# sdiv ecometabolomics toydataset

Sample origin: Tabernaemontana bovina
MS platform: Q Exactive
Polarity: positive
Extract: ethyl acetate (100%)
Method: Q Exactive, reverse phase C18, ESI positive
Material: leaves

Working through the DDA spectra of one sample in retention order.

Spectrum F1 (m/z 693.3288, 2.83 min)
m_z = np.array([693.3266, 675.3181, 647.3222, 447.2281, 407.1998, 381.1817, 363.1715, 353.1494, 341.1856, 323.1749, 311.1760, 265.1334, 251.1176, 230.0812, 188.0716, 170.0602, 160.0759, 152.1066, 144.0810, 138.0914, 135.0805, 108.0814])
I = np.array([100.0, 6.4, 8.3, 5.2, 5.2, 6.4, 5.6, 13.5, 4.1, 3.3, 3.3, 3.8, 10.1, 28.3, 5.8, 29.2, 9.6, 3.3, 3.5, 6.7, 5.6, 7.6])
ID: Ion C40H45N4O7+, likely [M+H]+ of C40H44N4O7; structure open. Estimated probability 0.93.
Annotated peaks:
108.0814: C7H10N+
135.0805: C9H11O+
138.0914: C8H12NO+
144.0810: C10H10N+
152.1066: C9H14NO+
160.0759: C10H10NO+
170.0602: C11H8NO+
188.0716: C11H10NO2+
230.0812: C13H12NO3+
251.1176: C16H15N2O+
265.1334: C17H17N2O+
311.1760: C19H23N2O2+
323.1749: C20H23N2O2+
341.1856: C20H25N2O3+
353.1494: C20H21N2O4+
363.1715: C22H23N2O3+
381.1817: C22H25N2O4+
447.2281: C27H31N2O4+
647.3222: C39H43N4O5+
675.3181: C40H43N4O6+
693.3266: precursor

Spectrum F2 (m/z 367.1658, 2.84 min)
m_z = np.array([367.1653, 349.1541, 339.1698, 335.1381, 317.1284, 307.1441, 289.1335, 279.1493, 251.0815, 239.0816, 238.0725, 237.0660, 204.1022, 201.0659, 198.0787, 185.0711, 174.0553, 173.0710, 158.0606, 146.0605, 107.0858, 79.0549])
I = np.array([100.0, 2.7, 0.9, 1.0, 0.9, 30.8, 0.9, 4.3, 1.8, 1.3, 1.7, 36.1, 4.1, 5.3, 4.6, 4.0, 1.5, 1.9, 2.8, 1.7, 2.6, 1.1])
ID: Ion formula C21H23N2O4+; adduct and structure open. Estimated probability 0.99.
Annotated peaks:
107.0858: C8H11+
146.0605: C9H8NO+
158.0606: C10H8NO+
173.0710: C10H9N2O+
174.0553: C10H8NO2+
185.0711: C11H9N2O+
198.0787: C12H10N2O+•
201.0659: C11H9N2O2+
204.1022: C12H14NO2+
237.0660: C14H9N2O2+
251.0815: C15H11N2O2+
279.1493: C18H19N2O+
307.1441: C19H19N2O2+
349.1541: C21H21N2O3+
367.1653: precursor

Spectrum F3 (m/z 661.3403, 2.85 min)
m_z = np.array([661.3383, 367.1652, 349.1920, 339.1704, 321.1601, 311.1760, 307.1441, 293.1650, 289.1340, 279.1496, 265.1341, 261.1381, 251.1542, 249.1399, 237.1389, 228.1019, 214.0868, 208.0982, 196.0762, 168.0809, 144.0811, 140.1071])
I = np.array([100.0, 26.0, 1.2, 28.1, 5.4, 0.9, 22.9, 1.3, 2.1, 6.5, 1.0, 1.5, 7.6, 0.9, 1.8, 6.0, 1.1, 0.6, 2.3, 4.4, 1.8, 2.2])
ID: No annotation.

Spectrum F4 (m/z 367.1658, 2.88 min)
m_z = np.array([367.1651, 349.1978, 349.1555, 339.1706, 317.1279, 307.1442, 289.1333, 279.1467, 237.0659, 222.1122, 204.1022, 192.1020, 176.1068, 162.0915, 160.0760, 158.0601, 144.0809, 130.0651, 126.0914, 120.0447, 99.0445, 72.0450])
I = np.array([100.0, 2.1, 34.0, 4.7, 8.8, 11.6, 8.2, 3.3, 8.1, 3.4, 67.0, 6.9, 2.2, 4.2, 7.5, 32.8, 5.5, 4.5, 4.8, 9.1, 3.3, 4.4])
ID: Ion formula C21H23N2O4+; adduct and structure open. Estimated probability 1.00.
Annotated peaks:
72.0450: C3H6NO+
99.0445: C5H7O2+
120.0447: C7H6NO+
126.0914: C7H12NO+
130.0651: C9H8N+
144.0809: C10H10N+
158.0601: C10H8NO+
160.0760: C10H10NO+
162.0915: C10H12NO+
192.1020: C11H14NO2+
204.1022: C12H14NO2+
222.1122: C12H16NO3+
237.0659: C14H9N2O2+
289.1333: C19H17N2O+
307.1442: C19H19N2O2+
317.1279: C20H17N2O2+
339.1706: C20H23N2O3+
349.1555: C21H21N2O3+
367.1651: precursor

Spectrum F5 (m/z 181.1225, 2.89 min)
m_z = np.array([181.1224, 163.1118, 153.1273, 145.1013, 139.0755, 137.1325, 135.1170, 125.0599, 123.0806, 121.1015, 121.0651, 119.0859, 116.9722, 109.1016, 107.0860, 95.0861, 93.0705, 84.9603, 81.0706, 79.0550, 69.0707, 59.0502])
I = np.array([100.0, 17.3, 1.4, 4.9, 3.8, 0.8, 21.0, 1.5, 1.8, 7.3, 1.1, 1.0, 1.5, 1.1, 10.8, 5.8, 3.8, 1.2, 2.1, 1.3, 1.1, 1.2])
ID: Neutral formula C11H16O2 ([M+H]+); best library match Dihydroactinidiolide, SMILES CC1(C)CCCC2(C)OC(=O)C=C12.
Annotated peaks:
59.0502: C3H7O+
69.0707: C5H9+
79.0550: C6H7+
81.0706: C6H9+
93.0705: C7H9+
95.0861: C7H11+
107.0860: C8H11+
109.1016: C8H13+
119.0859: C9H11+
121.0651: C8H9O+
121.1015: C9H13+
123.0806: C8H11O+
125.0599: C7H9O2+
135.1170: C10H15+
137.1325: C10H17+
139.0755: C8H11O2+
145.1013: C11H13+
153.1273: C10H17O+
163.1118: C11H15O+
181.1224: precursor

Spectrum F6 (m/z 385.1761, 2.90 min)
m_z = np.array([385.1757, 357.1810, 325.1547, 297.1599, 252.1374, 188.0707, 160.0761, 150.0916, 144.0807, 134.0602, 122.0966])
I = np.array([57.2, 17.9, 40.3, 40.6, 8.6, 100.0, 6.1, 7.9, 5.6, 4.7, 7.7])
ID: Ion formula C21H25N2O5+; adduct and structure open. Estimated probability 1.00.
Annotated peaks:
122.0966: C8H12N+
134.0602: C8H8NO+
144.0807: C10H10N+
150.0916: C9H12NO+
160.0761: C10H10NO+
188.0707: C11H10NO2+
297.1599: C18H21N2O2+
325.1547: C19H21N2O3+
357.1810: C20H25N2O4+
385.1757: precursor

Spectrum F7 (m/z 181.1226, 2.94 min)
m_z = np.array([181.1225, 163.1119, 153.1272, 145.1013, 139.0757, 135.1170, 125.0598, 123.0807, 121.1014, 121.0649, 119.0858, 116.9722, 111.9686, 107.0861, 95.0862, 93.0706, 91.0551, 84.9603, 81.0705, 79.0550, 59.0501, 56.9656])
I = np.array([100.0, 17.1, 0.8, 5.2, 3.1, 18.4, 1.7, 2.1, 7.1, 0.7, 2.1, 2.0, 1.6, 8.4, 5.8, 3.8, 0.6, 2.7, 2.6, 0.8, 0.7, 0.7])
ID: C11H16O2, seen as [M+H]+. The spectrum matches Dihydroactinidiolide, CC1(C)CCCC2(C)OC(=O)C=C12 (MSI level 2).
Annotated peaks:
59.0501: C3H7O+
79.0550: C6H7+
81.0705: C6H9+
91.0551: C7H7+
93.0706: C7H9+
95.0862: C7H11+
107.0861: C8H11+
119.0858: C9H11+
121.0649: C8H9O+
121.1014: C9H13+
123.0807: C8H11O+
125.0598: C7H9O2+
135.1170: C10H15+
139.0757: C8H11O2+
145.1013: C11H13+
153.1272: C10H17O+
163.1119: C11H15O+
181.1225: precursor

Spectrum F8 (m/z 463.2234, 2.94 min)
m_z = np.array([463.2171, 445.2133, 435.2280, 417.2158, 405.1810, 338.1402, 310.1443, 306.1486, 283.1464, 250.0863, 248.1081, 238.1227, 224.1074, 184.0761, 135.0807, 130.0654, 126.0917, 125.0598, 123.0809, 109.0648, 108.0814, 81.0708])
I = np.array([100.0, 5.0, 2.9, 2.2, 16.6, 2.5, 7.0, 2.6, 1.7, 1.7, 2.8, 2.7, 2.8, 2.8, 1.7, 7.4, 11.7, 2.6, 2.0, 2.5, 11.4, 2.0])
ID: Unassigned.

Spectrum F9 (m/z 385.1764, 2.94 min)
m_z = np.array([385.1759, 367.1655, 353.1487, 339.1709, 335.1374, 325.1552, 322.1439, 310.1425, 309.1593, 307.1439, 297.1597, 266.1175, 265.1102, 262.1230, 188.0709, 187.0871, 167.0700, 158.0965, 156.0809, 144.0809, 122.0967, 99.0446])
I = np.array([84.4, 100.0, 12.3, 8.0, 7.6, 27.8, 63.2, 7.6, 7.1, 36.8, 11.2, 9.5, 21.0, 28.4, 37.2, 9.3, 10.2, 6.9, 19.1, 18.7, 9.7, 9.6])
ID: Ion formula C21H25N2O5+; adduct and structure open. Estimated probability 1.00.
Annotated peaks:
99.0446: C5H7O2+
122.0967: C8H12N+
144.0809: C10H10N+
156.0809: C11H10N+
158.0965: C11H12N+
167.0700: C9H11O3+
187.0871: C11H11N2O+
188.0709: C11H10NO2+
262.1230: C18H16NO+
265.1102: C17H15NO2+•
266.1175: C17H16NO2+
297.1597: C18H21N2O2+
307.1439: C19H19N2O2+
309.1593: C19H21N2O2+
322.1439: C20H20NO3+
325.1552: C19H21N2O3+
339.1709: C20H23N2O3+
367.1655: C21H23N2O4+
385.1759: precursor

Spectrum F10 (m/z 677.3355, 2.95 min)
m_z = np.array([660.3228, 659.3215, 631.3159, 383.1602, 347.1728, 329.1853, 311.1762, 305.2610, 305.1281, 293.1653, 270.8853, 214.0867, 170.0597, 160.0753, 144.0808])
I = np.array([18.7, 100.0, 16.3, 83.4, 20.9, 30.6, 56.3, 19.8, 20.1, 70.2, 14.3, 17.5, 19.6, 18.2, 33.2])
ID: Unknown.

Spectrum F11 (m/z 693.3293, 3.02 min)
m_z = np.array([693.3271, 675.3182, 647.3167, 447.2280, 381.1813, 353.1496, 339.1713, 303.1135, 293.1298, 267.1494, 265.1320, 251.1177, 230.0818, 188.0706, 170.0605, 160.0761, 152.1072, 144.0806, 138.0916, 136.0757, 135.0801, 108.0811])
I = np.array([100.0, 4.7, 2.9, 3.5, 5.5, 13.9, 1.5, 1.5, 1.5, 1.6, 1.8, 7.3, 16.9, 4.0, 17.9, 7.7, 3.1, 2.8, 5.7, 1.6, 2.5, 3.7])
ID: Ion C40H45N4O7+, likely [M+H]+ of C40H44N4O7; structure open. Estimated probability 0.94.
Annotated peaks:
108.0811: C7H10N+
135.0801: C9H11O+
136.0757: C8H10NO+
138.0916: C8H12NO+
144.0806: C10H10N+
152.1072: C9H14NO+
160.0761: C10H10NO+
170.0605: C11H8NO+
188.0706: C11H10NO2+
230.0818: C13H12NO3+
251.1177: C16H15N2O+
267.1494: C17H19N2O+
293.1298: C18H17N2O2+
303.1135: C19H15N2O2+
339.1713: C20H23N2O3+
353.1496: C20H21N2O4+
381.1813: C22H25N2O4+
447.2280: C27H31N2O4+
675.3182: C40H43N4O6+
693.3271: precursor

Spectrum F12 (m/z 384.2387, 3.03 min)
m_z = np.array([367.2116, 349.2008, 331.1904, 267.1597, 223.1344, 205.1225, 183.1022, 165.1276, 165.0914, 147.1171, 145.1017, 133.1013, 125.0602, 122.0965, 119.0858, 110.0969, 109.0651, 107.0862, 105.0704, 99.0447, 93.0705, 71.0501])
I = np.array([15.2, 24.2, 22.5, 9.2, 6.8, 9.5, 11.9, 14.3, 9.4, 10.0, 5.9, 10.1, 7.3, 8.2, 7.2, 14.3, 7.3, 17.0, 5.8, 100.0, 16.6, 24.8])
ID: Ion formula C20H34NO6+; adduct and structure open. Estimated probability 0.97.
Annotated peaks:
71.0501: C4H7O+
93.0705: C7H9+
99.0447: C5H7O2+
105.0704: C8H9+
107.0862: C8H11+
109.0651: C7H9O+
119.0858: C9H11+
125.0602: C7H9O2+
133.1013: C10H13+
145.1017: C11H13+
147.1171: C11H15+
165.0914: C10H13O2+
165.1276: C11H17O+
183.1022: C10H15O3+
205.1225: C13H17O2+
223.1344: C13H19O3+
267.1597: C15H23O4+
331.1904: C20H27O4+
349.2008: C20H29O5+
367.2116: C20H31O6+
